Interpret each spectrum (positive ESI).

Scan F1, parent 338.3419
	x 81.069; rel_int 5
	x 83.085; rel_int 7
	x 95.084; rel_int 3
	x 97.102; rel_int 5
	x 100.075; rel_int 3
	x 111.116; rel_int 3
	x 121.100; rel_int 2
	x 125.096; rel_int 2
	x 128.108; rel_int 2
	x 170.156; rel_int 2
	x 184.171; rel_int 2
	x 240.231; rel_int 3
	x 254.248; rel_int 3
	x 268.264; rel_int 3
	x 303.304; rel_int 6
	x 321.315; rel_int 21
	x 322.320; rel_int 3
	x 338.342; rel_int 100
Likely formula C22H43NO ([M+H]+, ion C22H44NO+). Likely class: Fatty Acyls. Retention 499 s.
Assigned peaks: 81.069 = C6H9+; 83.085 = C6H11+; 97.102 = C7H13+; 100.075 = C5H10NO+; 121.100 = C9H13+; 125.096 = C8H13O+; 128.108 = C7H14NO+; 254.248 = C16H32NO+ (loss of C6H12); 268.264 = C17H34NO+ (loss of C5H10); 303.304 = C22H39+ (loss of H2O + NH3); 321.315 = C22H41O+ (loss of NH3); 338.342 = C22H44NO+ (precursor)

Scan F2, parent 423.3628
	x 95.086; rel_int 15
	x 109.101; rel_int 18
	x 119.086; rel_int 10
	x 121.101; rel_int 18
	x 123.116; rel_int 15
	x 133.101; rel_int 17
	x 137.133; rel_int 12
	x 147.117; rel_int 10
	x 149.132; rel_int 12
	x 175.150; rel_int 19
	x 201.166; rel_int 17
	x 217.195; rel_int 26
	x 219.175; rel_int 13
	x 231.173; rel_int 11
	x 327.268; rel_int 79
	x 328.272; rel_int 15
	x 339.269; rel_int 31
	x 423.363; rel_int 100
Tentative composition C30H47O+. Retention 500 s.
Assigned peaks: 95.086 = C7H11+; 109.101 = C8H13+; 119.086 = C9H11+; 121.101 = C9H13+; 123.116 = C9H15+; 133.101 = C10H13+; 137.133 = C10H17+; 147.117 = C11H15+; 149.132 = C11H17+; 217.195 = C16H25+; 219.175 = C15H23O+; 327.268 = C23H35O+ (loss of C7H12); 339.269 = C24H35O+ (loss of C6H12); 423.363 = C30H47O+ (precursor)

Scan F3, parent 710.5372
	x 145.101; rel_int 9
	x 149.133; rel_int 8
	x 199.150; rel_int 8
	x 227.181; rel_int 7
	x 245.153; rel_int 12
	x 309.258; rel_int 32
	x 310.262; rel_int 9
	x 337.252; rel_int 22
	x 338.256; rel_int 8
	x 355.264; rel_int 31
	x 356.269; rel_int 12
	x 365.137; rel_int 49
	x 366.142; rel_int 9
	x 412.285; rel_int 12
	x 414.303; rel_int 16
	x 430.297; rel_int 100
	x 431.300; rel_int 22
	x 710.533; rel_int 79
Likely formula C44H71NO6 ([M+H]+, ion C44H72NO6+). Likely class: Steroids and steroid derivatives. Retention 531 s.
Possible structures for C44H71NO6 [M+H]+ (probability): CCCCCC=CCC=CCCCCCCCC(=O)OC1CCC2(C)C(CCC3C2CC(=O)C2(C)C(C(C)CCC(=O)NCC(=O)O)CCC32)C1 (in silico): 17%; something else: 83%
Assigned peaks: 145.101 = C11H13+; 149.133 = C11H17+; 245.153 = C16H21O2+; 309.258 = C23H33+; 337.252 = C24H33O+; 355.264 = C24H35O2+; 365.137 = C22H21O5+; 412.285 = C26H38NO3+; 430.297 = C26H40NO4+; 710.533 = C44H72NO6+ (precursor)

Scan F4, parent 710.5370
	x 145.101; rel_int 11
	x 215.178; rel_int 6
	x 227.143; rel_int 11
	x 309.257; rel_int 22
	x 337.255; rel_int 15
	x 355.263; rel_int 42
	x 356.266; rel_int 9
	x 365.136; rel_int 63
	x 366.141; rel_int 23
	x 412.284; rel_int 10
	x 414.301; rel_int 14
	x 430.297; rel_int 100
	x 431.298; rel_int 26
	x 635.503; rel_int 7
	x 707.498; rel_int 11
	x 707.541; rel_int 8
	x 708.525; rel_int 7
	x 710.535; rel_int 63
Likely formula C44H71NO6 ([M+H]+, ion C44H72NO6+). Likely class: Steroids and steroid derivatives. Retention 531 s.
Possible structures for C44H71NO6 [M+H]+ (probability): CCCCCC=CCC=CCCCCCCCC(=O)OC1CCC2(C)C(CCC3C2CC(=O)C2(C)C(C(C)CCC(=O)NCC(=O)O)CCC32)C1 (in silico): 17%; something else: 83%
Assigned peaks: 145.101 = C11H13+; 215.178 = C16H23+; 227.143 = C16H19O+; 309.257 = C23H33+; 355.263 = C24H35O2+; 365.136 = C22H21O5+; 412.284 = C26H38NO3+; 414.301 = C26H40NO3+; 430.297 = C26H40NO4+; 635.503 = C42H67O4+ (loss of C2H5NO2); 710.535 = C44H72NO6+ (precursor)

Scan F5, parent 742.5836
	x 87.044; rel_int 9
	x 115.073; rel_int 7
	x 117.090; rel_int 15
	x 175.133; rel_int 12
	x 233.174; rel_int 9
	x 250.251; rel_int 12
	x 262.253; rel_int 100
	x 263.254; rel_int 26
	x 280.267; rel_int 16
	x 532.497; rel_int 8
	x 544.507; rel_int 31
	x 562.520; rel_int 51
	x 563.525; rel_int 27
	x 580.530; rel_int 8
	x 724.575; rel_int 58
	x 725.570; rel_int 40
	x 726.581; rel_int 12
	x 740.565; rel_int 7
Likely formula C42H79NO9 ([M+H]+, ion C42H80NO9+). Likely class: Sphingolipids. Retention 542 s.
Assigned peaks: 87.044 = C4H7O2+; 117.090 = C6H13O2+; 175.133 = C9H19O3+; 233.174 = C12H25O4+; 262.253 = C18H32N+; 544.507 = C36H66NO2+; 562.520 = C36H68NO3+; 580.530 = C36H70NO4+; 724.575 = C42H78NO8+ (loss of H2O)

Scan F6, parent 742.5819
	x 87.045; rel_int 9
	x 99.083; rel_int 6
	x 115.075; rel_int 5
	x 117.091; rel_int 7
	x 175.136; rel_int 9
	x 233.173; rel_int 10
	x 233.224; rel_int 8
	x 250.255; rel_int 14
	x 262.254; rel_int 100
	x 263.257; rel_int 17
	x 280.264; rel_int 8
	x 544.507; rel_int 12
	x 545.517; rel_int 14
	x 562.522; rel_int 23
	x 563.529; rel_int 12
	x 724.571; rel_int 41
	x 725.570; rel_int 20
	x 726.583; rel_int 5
Likely formula C42H79NO9 ([M+H]+, ion C42H80NO9+). Likely class: Sphingolipids. Retention 542 s.
Assigned peaks: 87.045 = C4H7O2+; 115.075 = C6H11O2+; 117.091 = C6H13O2+; 233.173 = C12H25O4+; 262.254 = C18H32N+; 280.264 = C18H34NO+; 544.507 = C36H66NO2+; 545.517 = C36H67NO2+•; 562.522 = C36H68NO3+; 724.571 = C42H78NO8+ (loss of H2O)

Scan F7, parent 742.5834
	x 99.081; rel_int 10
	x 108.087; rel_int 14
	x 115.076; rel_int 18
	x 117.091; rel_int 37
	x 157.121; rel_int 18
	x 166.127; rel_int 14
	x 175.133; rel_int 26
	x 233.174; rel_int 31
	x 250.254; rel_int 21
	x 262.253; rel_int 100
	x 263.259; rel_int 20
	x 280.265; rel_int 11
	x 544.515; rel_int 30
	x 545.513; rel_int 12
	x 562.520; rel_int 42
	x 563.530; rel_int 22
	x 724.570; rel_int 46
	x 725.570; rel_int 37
Likely formula C42H79NO9 ([M+H]+, ion C42H80NO9+). Likely class: Sphingolipids. Retention 546 s.
Assigned peaks: 99.081 = C6H11O+; 115.076 = C6H11O2+; 117.091 = C6H13O2+; 175.133 = C9H19O3+; 233.174 = C12H25O4+; 250.254 = C17H32N+; 262.253 = C18H32N+; 280.265 = C18H34NO+; 545.513 = C33H69O5+; 562.520 = C36H68NO3+; 724.570 = C42H78NO8+ (loss of H2O)

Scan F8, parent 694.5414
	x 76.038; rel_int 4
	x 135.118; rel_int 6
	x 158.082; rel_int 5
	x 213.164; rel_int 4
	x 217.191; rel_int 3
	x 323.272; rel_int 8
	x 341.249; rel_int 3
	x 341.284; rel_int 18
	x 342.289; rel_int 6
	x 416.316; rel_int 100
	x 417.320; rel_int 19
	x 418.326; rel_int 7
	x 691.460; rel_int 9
Likely formula C44H71NO5 ([M+H]+, ion C44H72NO5+). Likely class: Steroids and steroid derivatives. Retention 563 s.
Possible structures for C44H71NO5 [M+H]+ (probability): CCC=CCC=CCC=CCCCCCCCC(=O)OC1CCC2(C)C(CCC3C2CCC2(C)C(C(C)CCC(=O)NCC(=O)O)CCC32)C1: 52%; something else: 48%
Assigned peaks: 323.272 = C24H35+; 341.284 = C24H37O+; 416.316 = C26H42NO3+

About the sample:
Species: Homo sapiens
Acquired on: maXis
This injection: material: feces
Study: Danone fermentation study
